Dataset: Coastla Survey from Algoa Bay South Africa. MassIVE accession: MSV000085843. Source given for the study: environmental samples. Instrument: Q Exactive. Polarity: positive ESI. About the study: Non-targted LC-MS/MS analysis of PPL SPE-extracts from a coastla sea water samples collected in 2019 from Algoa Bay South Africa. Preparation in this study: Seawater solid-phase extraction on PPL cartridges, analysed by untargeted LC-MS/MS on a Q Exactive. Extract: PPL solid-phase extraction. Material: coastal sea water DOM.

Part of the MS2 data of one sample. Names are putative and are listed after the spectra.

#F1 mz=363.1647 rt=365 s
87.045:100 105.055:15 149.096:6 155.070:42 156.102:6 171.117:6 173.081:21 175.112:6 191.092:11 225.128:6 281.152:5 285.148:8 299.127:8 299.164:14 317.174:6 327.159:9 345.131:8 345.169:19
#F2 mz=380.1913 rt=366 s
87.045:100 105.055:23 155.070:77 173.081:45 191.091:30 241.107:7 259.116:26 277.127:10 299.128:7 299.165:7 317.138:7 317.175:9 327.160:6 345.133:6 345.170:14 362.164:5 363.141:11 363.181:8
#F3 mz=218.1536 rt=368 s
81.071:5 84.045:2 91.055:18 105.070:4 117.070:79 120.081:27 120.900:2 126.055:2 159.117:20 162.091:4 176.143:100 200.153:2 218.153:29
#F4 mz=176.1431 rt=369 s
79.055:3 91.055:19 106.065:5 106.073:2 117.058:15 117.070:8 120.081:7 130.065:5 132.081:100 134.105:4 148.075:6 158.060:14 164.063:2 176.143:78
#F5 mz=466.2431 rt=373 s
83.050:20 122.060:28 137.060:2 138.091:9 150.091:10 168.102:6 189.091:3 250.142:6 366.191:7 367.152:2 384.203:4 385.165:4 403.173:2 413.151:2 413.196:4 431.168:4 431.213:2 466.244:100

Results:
F1 (363.1647): Likely formula C16H26O9 ([M+H]+, ion C16H27O9+).
Fragment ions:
- 87.045 C4H7O2+
- 105.055 C4H9O3+
- 149.096 C10H13O+
- 155.070 C8H11O3+
- 171.117 C13H15+
- 173.081 C8H13O4+
- 175.112 C12H15O+
- 191.092 C8H15O5+
Candidates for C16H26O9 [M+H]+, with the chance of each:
- 0.50 CC(O)CC(=O)OC(C)CC(=O)OC(C)CC(=O)OC(C)CC(=O)O
- 0.50 something else
F2 (380.1913): The ion is C16H30NO9+. This ion alone may not settle the call.
Fragment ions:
- 87.045 C4H7O2+
- 105.055 C4H9O3+
- 155.070 C8H11O3+
- 173.081 C8H13O4+
- 191.091 C8H15O5+
F3 (218.1536): The ion is C14H20NO+.
Fragment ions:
- 81.071 C6H9+
- 91.055 C7H7+
- 105.070 C8H9+
- 117.070 C9H9+
- 120.081 C8H10N+ loss of C6H10O
- 159.117 C12H15+ loss of C2H5NO
- 176.143 C12H18N+ loss of C2H2O
- 218.153 C14H20NO+ precursor
F4 (176.1431): The ion is C12H18N+.
Fragment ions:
- 91.055 C7H7+ loss of C5H11N
- 106.065 C7H8N+ loss of C5H10
- 117.070 C9H9+ loss of C3H9N
- 120.081 C8H10N+ loss of C4H8
- 132.081 C9H10N+ loss of C3H8
- 176.143 C12H18N+ precursor
F5 (466.2431): The ion is C24H36NO8+.
Fragment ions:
- 83.050 C5H7O+
- 122.060 C7H8NO+
- 137.060 C8H9O2+
- 138.091 C8H12NO+
- 150.091 C9H12NO+
- 168.102 C9H14NO2+
- 189.091 C12H13O2+
- 366.191 C19H28NO6+
- 384.203 C19H30NO7+ loss of C5H6O
- 385.165 C22H25O6+ loss of C2H11NO2
- 413.196 C24H29O6+ loss of 2 H2O + NH3
- 466.244 C24H36NO8+ precursor
